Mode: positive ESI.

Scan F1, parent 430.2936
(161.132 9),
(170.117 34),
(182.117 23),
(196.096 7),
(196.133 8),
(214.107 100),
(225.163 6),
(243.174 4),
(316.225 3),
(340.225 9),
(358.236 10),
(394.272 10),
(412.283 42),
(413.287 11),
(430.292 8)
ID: [M+H]+ of C26H39NO4; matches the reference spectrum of CCC(C)c1c(O)c(C(=O)C2C3C(C)CC(C)CC3C=CC2C2(C)OC2C)c(O)n1C. RT = 2.5 min.
Assigned peaks: 161.132 C12H17+; 170.117 C9H16NO2+ from *c1c(O)c(C(C)CC)n(C)c1O; 182.117 C10H16NO2+; 196.096 C10H14NO3+ from *C(=O)c1c(O)c(C(C)CC)n(C)c1O; 196.133 C11H18NO2+; 214.107 C10H16NO4+; 225.163 C17H21+; 243.174 C17H23O+ (C9H17NO3 lost); 316.225 C20H30NO2+ (C6H10O2 lost); 340.225 C22H30NO2+ (C4H10O2 lost); 358.236 C22H32NO3+ from *C1C=CC2CC(C)CC(C)C2C1C(=O)c1c(O)c(C(C)CC)n(C)c1O; 394.272 C26H36NO2+ (2 H2O lost); 412.283 C26H38NO3+ (H2O lost); 430.292 precursor

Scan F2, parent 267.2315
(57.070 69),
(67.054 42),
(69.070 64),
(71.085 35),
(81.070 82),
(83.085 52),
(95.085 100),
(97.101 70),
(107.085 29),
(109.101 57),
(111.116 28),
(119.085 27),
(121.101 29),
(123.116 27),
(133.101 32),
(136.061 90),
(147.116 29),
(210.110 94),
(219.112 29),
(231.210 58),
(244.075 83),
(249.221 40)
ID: Composition C17H31O2+; not identified further. RT = 2.5 min.
Assigned peaks: 57.070 C4H9+; 67.054 C5H7+; 69.070 C5H9+ (C12H22O2 lost); 71.085 C5H11+ (C12H20O2 lost); 81.070 C6H9+ (C11H22O2 lost); 83.085 C6H11+ (C11H20O2 lost); 95.085 C7H11+ (C10H20O2 lost); 97.101 C7H13+ (C10H18O2 lost); 107.085 C8H11+ (C9H20O2 lost); 109.101 C8H13+ (C9H18O2 lost); 111.116 C8H15+ (C9H16O2 lost); 119.085 C9H11+ (C8H20O2 lost); 123.116 C9H15+ (C8H16O2 lost); 133.101 C10H13+ (C7H18O2 lost); 231.210 C17H27+ (2 H2O lost); 249.221 C17H29O+ (H2O lost)

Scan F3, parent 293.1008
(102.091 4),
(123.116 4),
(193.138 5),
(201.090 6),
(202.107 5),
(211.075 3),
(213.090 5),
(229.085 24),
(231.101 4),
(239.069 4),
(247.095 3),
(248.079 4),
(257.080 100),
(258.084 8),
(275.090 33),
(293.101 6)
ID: C15H16O6, [M+H]+: Altenuene or an isomer (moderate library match). COc1cc(O)c2c(c1)C1=CC(O)C(O)CC1(C)OC2=O. Compound class: Benzopyrans. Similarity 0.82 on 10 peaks. RT = 2.5 min.
Assigned peaks: 213.090 C14H13O2+ (CH4O4 lost); 229.085 C14H13O3+ (CH2O2 + H2O lost); 231.101 C14H15O3+ (CH2O3 lost); 239.069 C15H11O3+ (3 H2O lost); 247.095 C14H15O4+ (CH2O2 lost); 257.080 C15H13O4+ (2 H2O lost); 275.090 C15H15O5+ (H2O lost); 293.101 precursor

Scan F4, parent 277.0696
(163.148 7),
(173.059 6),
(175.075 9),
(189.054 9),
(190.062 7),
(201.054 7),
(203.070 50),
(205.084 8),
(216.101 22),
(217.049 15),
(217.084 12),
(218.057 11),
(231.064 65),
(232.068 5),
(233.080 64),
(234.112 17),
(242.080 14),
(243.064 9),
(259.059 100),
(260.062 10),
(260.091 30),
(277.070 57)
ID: C14H13O6+; most likely C14H12O6 as [M+H]+. No structure assigned. RT = 2.5 min.
Assigned peaks: 173.059 C11H9O2+ (C3H4O4 lost); 175.075 C11H11O2+ (C3H2O4 lost); 189.054 C11H9O3+ (C3H4O3 lost); 201.054 C12H9O3+ (C2H4O3 lost); 203.070 C12H11O3+ (C2H2O3 lost); 205.084 C12H13O3+ (C2O3 lost); 217.049 C12H9O4+ (C2H4O2 lost); 218.057 C12H10O4+•; 231.064 C13H11O4+ (CH2O2 lost); 233.080 C13H13O4+ (CO2 lost); 259.059 C14H11O5+ (H2O lost); 277.070 precursor

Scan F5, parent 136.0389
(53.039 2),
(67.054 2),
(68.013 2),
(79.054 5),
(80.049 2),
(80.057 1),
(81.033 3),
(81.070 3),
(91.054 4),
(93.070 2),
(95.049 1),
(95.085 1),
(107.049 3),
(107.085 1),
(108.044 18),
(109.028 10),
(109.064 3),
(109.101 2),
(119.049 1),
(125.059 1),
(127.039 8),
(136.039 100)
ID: Composition C7H6NO2+; not identified further. RT = 2.6 min.
Assigned peaks: 53.039 C4H5+ (C3HNO2 lost); 68.013 C3H2NO+ (C4H4O lost); 80.049 C5H6N+ (C2O2 lost); 81.033 C5H5O+ (C2HNO lost); 108.044 C6H6NO+ (CO lost); 109.028 C6H5O2+ (HCN lost); 136.039 precursor

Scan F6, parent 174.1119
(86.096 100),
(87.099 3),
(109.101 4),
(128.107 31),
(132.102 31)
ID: Level 2: N-acetyl-l-leucine | C8H15NO3 | [M+H]+ | CC(=O)NC(CC(C)C)C(=O)O The spectrum does not separate it from N-Acetyl-D-allo-isoleucine (CCC(C)C(N=C(C)O)C(=O)O). (Organic acids and derivatives / Carboxylic acids and derivatives). RT = 2.6 min.
Assigned peaks: 86.096 C5H12N+ (C3H4O3 lost); 128.107 C7H14NO+ (CH2O2 lost); 132.102 C6H14NO2+ (C2H2O lost)

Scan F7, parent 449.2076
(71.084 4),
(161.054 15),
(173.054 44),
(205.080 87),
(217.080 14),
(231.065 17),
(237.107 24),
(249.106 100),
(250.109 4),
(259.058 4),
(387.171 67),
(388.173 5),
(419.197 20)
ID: Unknown. RT = 2.6 min

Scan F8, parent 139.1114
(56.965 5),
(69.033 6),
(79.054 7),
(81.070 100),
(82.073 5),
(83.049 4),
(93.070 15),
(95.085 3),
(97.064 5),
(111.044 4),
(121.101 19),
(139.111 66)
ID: Composition C9H15O+; not identified further. RT = 2.6 min.
Assigned peaks: 69.033 C4H5O+ (C5H10 lost); 79.054 C6H7+ (C3H8O lost); 81.070 C6H9+ (C3H6O lost); 93.070 C7H9+ (C2H6O lost); 97.064 C6H9O+ (C3H6 lost); 139.111 precursor

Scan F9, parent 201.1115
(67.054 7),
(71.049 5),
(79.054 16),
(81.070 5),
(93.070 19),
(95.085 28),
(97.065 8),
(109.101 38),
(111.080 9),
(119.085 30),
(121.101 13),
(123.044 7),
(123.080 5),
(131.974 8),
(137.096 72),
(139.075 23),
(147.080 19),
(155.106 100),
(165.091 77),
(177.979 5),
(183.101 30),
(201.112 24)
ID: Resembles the [M+H-H2O]+ spectrum of Sebacic acid (O=C(O)CCCCCCCCC(=O)O, m/z 185.1172); the precursor differs by +O. That gives C10H17O4+. The link is tentative. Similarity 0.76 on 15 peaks. RT = 2.6 min.
Assigned peaks: 67.054 C5H7+ (C5H10O4 lost); 79.054 C6H7+ (C4H10O4 lost); 81.070 C6H9+ (C4H8O4 lost); 93.070 C7H9+ (C3H8O4 lost); 95.085 C7H11+ (C3H6O4 lost); 97.065 C6H9O+ (C4H8O3 lost); 111.080 C7H11O+ (C3H6O3 lost); 119.085 C9H11+ (CH6O4 lost); 123.080 C8H11O+ (C2H6O3 lost); 137.096 C9H13O+ (CH2O2 + H2O lost); 139.075 C8H11O2+ (C2H6O2 lost); 147.080 C10H11O+ (3 H2O lost); 155.106 C9H15O2+ (CH2O2 lost); 165.091 C10H13O2+ (2 H2O lost); 183.101 C10H15O3+ (H2O lost); 201.112 precursor

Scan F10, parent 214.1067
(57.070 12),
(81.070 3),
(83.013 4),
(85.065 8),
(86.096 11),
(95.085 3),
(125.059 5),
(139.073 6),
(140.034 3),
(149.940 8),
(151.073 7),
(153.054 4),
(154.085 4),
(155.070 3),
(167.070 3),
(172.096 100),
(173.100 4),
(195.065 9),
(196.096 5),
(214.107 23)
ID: Composition C10H16NO4+; not identified further. RT = 2.6 min.
Assigned peaks: 57.070 C4H9+ (C6H7NO4 lost); 83.013 C4H3O2+ (C6H13NO2 lost); 85.065 C5H9O+ (C5H7NO3 lost); 86.096 C5H12N+ (C5H4O4 lost); 125.059 C7H9O2+ (C3H7NO2 lost); 172.096 C8H14NO3+ (C2H2O lost); 196.096 C10H14NO3+ (H2O lost); 214.107 precursor

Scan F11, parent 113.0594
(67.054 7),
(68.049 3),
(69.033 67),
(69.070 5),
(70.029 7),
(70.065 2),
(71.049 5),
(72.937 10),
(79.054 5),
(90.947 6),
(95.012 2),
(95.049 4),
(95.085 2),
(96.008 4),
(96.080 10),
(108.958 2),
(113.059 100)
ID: Composition C6H9O2+; not identified further. RT = 2.6 min.
Candidates for C6H10O3 [M+H-H2O]+, with the chance of each: (Hydroxyethyl)methacrylate, C=C(C)C(=O)OCCO, p=0.14; not listed, p=0.86
Assigned peaks: 67.054 C5H7+ (CH2O2 lost); 69.033 C4H5O+ (C2H4O lost); 69.070 C5H9+ (CO2 lost); 71.049 C4H7O+ (C2H2O lost); 95.049 C6H7O+ (H2O lost); 113.059 precursor

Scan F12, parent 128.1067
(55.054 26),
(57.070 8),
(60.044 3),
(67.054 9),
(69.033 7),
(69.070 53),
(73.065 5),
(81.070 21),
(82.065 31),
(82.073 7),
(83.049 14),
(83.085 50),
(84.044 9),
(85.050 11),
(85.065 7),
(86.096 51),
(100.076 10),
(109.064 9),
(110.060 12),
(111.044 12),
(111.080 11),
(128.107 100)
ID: Composition C7H14NO+; not identified further. RT = 2.6 min.
Candidates, with the chance of each: 3-Amino-5-methylhexanoic acid, CC(C)CC(N)CC(=O)O as [M+H-H2O]+, p=0.24; 4-butylazetidin-2-one, CCCCC1CC(=O)N1 as [M+H]+, p=0.05; 3-Amino-4-methylhexanoic acid, CCC(C)C(N)CC(=O)O as [M+H-H2O]+, p=0.04; 4-(2-methylpropyl)azetidin-2-one, CC(C)CC1CC(=O)N1 as [M+H]+, p=0.03; not listed, p=0.64
Assigned peaks: 55.054 C4H7+ (C3H7NO lost); 57.070 C4H9+ (C3H5NO lost); 60.044 C2H6NO+ (C5H8 lost); 67.054 C5H7+ (C2H7NO lost); 69.033 C4H5O+ (C3H9N lost); 69.070 C5H9+ (C2H5NO lost); 73.065 C4H9O+ (C3H5N lost); 81.070 C6H9+ (CH5NO lost); 82.065 C5H8N+ (C2H6O lost); 83.049 C5H7O+ (C2H7N lost); 83.085 C6H11+ (CH3NO lost); 84.044 C4H6NO+ (C3H8 lost); 85.065 C5H9O+ (C2H5N lost); 86.096 C5H12N+ (C2H2O lost); 100.076 C5H10NO+ (C2H4 lost); 111.080 C7H11O+ (NH3 lost); 128.107 precursor

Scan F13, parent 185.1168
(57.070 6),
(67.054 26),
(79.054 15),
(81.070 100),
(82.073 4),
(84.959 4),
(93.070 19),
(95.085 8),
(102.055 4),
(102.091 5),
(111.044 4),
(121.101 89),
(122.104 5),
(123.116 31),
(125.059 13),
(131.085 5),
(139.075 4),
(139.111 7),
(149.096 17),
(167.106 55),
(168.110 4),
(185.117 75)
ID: Composition C10H17O3+; not identified further. RT = 2.6 min.
Assigned peaks: 57.070 C4H9+ (C6H8O3 lost); 67.054 C5H7+ (C5H10O3 lost); 79.054 C6H7+ (C4H10O3 lost); 81.070 C6H9+ (C4H8O3 lost); 93.070 C7H9+ (C3H8O3 lost); 95.085 C7H11+ (C3H6O3 lost); 111.044 C6H7O2+ (C4H10O lost); 123.116 C9H15+ (CH2O3 lost); 125.059 C7H9O2+ (C3H8O lost); 131.085 C10H11+ (3 H2O lost); 139.111 C9H15O+ (CH2O2 lost); 149.096 C10H13O+ (2 H2O lost); 167.106 C10H15O2+ (H2O lost); 185.117 precursor

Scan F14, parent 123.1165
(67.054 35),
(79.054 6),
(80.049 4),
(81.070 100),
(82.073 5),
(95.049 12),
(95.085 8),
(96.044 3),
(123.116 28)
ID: Composition C9H15+; not identified further. RT = 2.6 min.
Assigned peaks: 67.054 C5H7+ (C4H8 lost); 79.054 C6H7+ (C3H8 lost); 81.070 C6H9+ (C3H6 lost); 95.085 C7H11+ (C2H4 lost); 123.116 precursor

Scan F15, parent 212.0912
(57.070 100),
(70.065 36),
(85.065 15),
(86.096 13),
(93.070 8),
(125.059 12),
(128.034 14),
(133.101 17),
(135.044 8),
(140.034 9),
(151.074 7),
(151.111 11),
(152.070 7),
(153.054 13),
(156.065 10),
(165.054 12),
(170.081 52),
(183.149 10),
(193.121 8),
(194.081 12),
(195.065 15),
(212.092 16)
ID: Composition C10H14NO4+; not identified further. RT = 2.7 min.
Assigned peaks: 57.070 C4H9+ (C6H5NO4 lost); 70.065 C4H8N+ (C6H6O4 lost); 85.065 C5H9O+ (C5H5NO3 lost); 93.070 C7H9+ (C3H5NO4 lost); 125.059 C7H9O2+ (C3H5NO2 lost); 128.034 C5H6NO3+ (C5H8O lost); 135.044 C8H7O2+ (C2H7NO2 lost); 140.034 C6H6NO3+ (C4H8O lost); 151.074 C9H11O2+ (CH3NO2 lost); 152.070 C8H10NO2+ (C2H4O2 lost); 153.054 C8H9O3+ (C2H5NO lost); 156.065 C7H10NO3+ (C3H4O lost); 165.054 C9H9O3+ (CH5NO lost); 170.081 C8H12NO3+ (C2H2O lost); 194.081 C10H12NO3+ (H2O lost); 195.065 C10H11O4+ (NH3 lost); 212.092 precursor

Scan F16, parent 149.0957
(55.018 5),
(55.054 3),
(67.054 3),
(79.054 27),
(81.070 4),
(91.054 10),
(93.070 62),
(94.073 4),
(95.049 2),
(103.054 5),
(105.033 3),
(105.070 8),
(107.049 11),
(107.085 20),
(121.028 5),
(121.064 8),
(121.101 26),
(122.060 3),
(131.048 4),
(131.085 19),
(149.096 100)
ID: Composition C10H13O+; not identified further. RT = 2.7 min.
Assigned peaks: 55.018 C3H3O+ (C7H10 lost); 55.054 C4H7+ (C6H6O lost); 67.054 C5H7+ (C5H6O lost); 79.054 C6H7+ (C4H6O lost); 81.070 C6H9+ (C4H4O lost); 91.054 C7H7+ (C3H6O lost); 93.070 C7H9+ (C3H4O lost); 103.054 C8H7+ (C2H6O lost); 105.033 C7H5O+ (C3H8 lost); 105.070 C8H9+ (C2H4O lost); 107.049 C7H7O+ (C3H6 lost); 107.085 C8H11+ (C2H2O lost); 121.064 C8H9O+ (C2H4 lost); 131.085 C10H11+ (H2O lost); 149.096 precursor

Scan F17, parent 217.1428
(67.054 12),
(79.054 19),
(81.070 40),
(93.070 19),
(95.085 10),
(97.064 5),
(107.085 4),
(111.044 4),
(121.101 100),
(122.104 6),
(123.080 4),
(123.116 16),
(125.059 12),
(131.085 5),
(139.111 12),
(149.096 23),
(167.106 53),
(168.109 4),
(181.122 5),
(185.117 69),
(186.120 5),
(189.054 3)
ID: C11H21O4+; most likely C11H20O4 as [M+H]+. No structure assigned. RT = 2.7 min.
Assigned peaks: 67.054 C5H7+ (C6H14O4 lost); 79.054 C6H7+ (C5H14O4 lost); 81.070 C6H9+ (C5H12O4 lost); 93.070 C7H9+ (C4H12O4 lost); 95.085 C7H11+ (C4H10O4 lost); 97.064 C6H9O+ (C5H12O3 lost); 123.116 C9H15+ (C2H6O4 lost); 131.085 C10H11+ (CH10O4 lost); 139.111 C9H15O+ (C2H6O3 lost); 149.096 C10H13O+ (CH8O3 lost); 167.106 C10H15O2+ (CH6O2 lost); 181.122 C11H17O2+ (2 H2O lost); 185.117 C10H17O3+ (CH4O lost)

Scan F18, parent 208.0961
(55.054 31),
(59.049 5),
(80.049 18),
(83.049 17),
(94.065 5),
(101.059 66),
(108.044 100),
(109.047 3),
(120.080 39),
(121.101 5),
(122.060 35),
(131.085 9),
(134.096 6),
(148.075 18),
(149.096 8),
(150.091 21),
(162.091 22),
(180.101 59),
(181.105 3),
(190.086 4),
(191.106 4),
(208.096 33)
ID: Composition C11H14NO3+; not identified further. RT = 2.7 min.
Assigned peaks: 55.054 C4H7+ (C7H7NO3 lost); 59.049 C3H7O+ (C8H7NO2 lost); 80.049 C5H6N+ (C6H8O3 lost); 83.049 C5H7O+ (C6H7NO2 lost); 94.065 C6H8N+ (C5H6O3 lost); 101.059 C5H9O2+ (C6H5NO lost); 108.044 C6H6NO+ (C5H8O2 lost); 120.080 C8H10N+ (C3H4O3 lost); 122.060 C7H8NO+ (C4H6O2 lost); 131.085 C10H11+ (CH3NO3 lost); 134.096 C9H12N+ (C2H2O3 lost); 148.075 C9H10NO+ (C2H4O2 lost); 149.096 C10H13O+ (CHNO2 lost); 150.091 C9H12NO+ (C2H2O2 lost); 162.091 C10H12NO+ (CH2O2 lost); 180.101 C10H14NO2+ (CO lost); 208.096 precursor

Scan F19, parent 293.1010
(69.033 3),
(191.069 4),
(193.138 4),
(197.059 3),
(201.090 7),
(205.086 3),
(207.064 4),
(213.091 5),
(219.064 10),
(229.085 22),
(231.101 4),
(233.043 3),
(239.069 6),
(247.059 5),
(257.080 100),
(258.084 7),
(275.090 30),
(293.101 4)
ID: C15H16O6, [M+H]+: Altenuene or an isomer (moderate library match). OC1CC2(C)OC(=O)c3c(O)cc(OC)cc3C2=CC1O. (Organoheterocyclic compounds / Benzopyrans). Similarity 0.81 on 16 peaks. RT = 2.7 min.
Assigned peaks: 69.033 C4H5O+; 197.059 C13H9O2+ (C2H8O4 lost); 201.090 C13H13O2+ (C2H4O4 lost); 213.091 C14H13O2+ (CH4O4 lost); 229.085 C14H13O3+ (CH2O2 + H2O lost); 231.101 C14H15O3+ (CH2O3 lost); 239.069 C15H11O3+ (3 H2O lost); 257.080 C15H13O4+ (2 H2O lost); 275.090 C15H15O5+ (H2O lost); 293.101 precursor

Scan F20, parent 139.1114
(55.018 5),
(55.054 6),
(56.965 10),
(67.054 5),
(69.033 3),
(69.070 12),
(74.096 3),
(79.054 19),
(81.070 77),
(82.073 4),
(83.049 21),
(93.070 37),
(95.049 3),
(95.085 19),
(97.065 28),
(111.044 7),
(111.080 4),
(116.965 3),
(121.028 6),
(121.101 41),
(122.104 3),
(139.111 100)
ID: Composition C9H15O+; not identified further. RT = 2.8 min.
Assigned peaks: 55.018 C3H3O+ (C6H12 lost); 55.054 C4H7+ (C5H8O lost); 67.054 C5H7+ (C4H8O lost); 69.033 C4H5O+ (C5H10 lost); 69.070 C5H9+ (C4H6O lost); 79.054 C6H7+ (C3H8O lost); 81.070 C6H9+ (C3H6O lost); 83.049 C5H7O+ (C4H8 lost); 93.070 C7H9+ (C2H6O lost); 95.049 C6H7O+ (C3H8 lost); 95.085 C7H11+ (C2H4O lost); 97.065 C6H9O+ (C3H6 lost); 111.080 C7H11O+ (C2H4 lost); 139.111 precursor

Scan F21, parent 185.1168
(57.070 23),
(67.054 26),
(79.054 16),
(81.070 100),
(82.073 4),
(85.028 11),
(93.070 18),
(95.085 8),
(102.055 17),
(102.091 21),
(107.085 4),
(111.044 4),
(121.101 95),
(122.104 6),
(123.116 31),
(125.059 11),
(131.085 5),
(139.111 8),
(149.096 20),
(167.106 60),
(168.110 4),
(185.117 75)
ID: Composition C10H17O3+; not identified further. RT = 2.8 min.
Assigned peaks: 57.070 C4H9+ (C6H8O3 lost); 67.054 C5H7+ (C5H10O3 lost); 79.054 C6H7+ (C4H10O3 lost); 81.070 C6H9+ (C4H8O3 lost); 85.028 C4H5O2+ (C6H12O lost); 93.070 C7H9+ (C3H8O3 lost); 95.085 C7H11+ (C3H6O3 lost); 111.044 C6H7O2+ (C4H10O lost); 123.116 C9H15+ (CH2O3 lost); 125.059 C7H9O2+ (C3H8O lost); 131.085 C10H11+ (3 H2O lost); 139.111 C9H15O+ (CH2O2 lost); 149.096 C10H13O+ (2 H2O lost); 167.106 C10H15O2+ (H2O lost); 185.117 precursor

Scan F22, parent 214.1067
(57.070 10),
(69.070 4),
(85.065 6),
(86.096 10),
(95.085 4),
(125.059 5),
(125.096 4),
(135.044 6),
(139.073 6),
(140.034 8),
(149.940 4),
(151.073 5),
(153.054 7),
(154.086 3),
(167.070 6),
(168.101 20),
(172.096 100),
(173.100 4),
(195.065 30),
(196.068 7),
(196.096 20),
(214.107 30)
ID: C10H16NO4+; most likely C10H15NO4 as [M+H]+. No structure assigned. RT = 2.8 min.
Assigned peaks: 57.070 C4H9+ (C6H7NO4 lost); 85.065 C5H9O+ (C5H7NO3 lost); 86.096 C5H12N+ (C5H4O4 lost); 125.059 C7H9O2+ (C3H7NO2 lost); 135.044 C8H7O2+ (C2H9NO2 lost); 140.034 C6H6NO3+ (C4H10O lost); 153.054 C8H9O3+ (C2H7NO lost); 167.070 C9H11O3+ (CH5NO lost); 168.101 C9H14NO2+ (CH2O2 lost); 172.096 C8H14NO3+ (C2H2O lost); 196.096 C10H14NO3+ (H2O lost); 214.107 precursor

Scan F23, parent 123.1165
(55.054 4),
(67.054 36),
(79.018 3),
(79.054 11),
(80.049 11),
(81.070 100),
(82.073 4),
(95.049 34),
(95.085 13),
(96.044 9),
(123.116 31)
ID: Composition C9H15+; not identified further. RT = 2.8 min.
Assigned peaks: 67.054 C5H7+ (C4H8 lost); 79.054 C6H7+ (C3H8 lost); 81.070 C6H9+ (C3H6 lost); 95.085 C7H11+ (C2H4 lost); 123.116 precursor

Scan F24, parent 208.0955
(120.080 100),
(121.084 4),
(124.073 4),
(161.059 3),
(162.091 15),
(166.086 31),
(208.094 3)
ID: Level 2: N-acetylphenylalanine | C11H13NO3 | [M+H]+ | CC(=O)NC(Cc1ccccc1)C(=O)O. (Carboxylic acids and derivatives). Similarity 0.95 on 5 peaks. RT = 2.9 min.
Assigned peaks: 120.080 C8H10N+ phenylalanine immonium; 162.091 C10H12NO+ (CH2O2 lost); 166.086 C9H12NO2+ (C2H2O lost); 208.094 precursor

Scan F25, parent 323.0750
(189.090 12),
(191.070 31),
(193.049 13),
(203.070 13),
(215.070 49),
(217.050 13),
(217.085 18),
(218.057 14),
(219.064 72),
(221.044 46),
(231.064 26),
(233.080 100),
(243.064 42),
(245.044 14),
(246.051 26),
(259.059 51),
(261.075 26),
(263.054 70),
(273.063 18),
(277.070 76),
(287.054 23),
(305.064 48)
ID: C15H15O8+; most likely C15H14O8 as [M+H]+. No structure assigned. RT = 2.9 min.
Candidates for C15H14O8 [M+H]+, with the chance of each: COc1cc(O)c(C(=O)O)c(C2=CC(=O)OC2(C)CC(=O)O)c1, p=0.20; COc1cc(O)c2c(c1)C(=CC(=O)O)C(C)(CC(=O)O)OC2=O, p=0.05; COc1cc(O)c2c(c1)C1(CC(=O)OC1(C)CC(=O)O)OC2=O, p=0.04; COc1cc(O)c2c(c1)C1(CC(=O)O)OC(=O)CC1(C)OC2=O, p=0.04; COc1cc(O)c(C(=O)O)c(C2C(=O)OC(C(=O)O)C=C2C)c1, p=0.03; not listed, p=0.64
Assigned peaks: 189.090 C12H13O2+ (C3H2O6 lost); 191.070 C11H11O3+ (C4H4O5 lost); 193.049 C10H9O4+ (C5H6O4 lost); 203.070 C12H11O3+ (C3H4O5 lost); 215.070 C13H11O3+ (C2H4O5 lost); 217.050 C12H9O4+ (C3H6O4 lost); 217.085 C13H13O3+ (C2H2O5 lost); 218.057 C12H10O4+•; 219.064 C12H11O4+ (C3H4O4 lost); 221.044 C11H9O5+ (C4H6O3 lost); 231.064 C13H11O4+ (C2H4O4 lost); 233.080 C13H13O4+ (C2H2O4 lost); 243.064 C14H11O4+ (CH4O4 lost); 245.044 C13H9O5+ (C2H6O3 lost); 246.051 C13H10O5+•; 259.059 C14H11O5+ (CH2O2 + H2O lost); 261.075 C14H13O5+ (CH2O3 lost); 263.054 C13H11O6+ (C2H4O2 lost); 277.070 C14H13O6+ (CH2O2 lost); 287.054 C15H11O6+ (2 H2O lost); 305.064 C15H13O7+ (H2O lost)

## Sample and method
Source: Alternaria
Instrument: Q Exactive
Study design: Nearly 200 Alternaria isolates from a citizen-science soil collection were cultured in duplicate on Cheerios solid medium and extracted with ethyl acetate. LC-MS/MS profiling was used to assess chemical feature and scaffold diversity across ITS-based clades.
Time: 3 weeks
Extract: ethyl acetate
Method: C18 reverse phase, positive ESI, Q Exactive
Material: fungal culture extract
Title: Chemical and Genetic Fungal Diversity
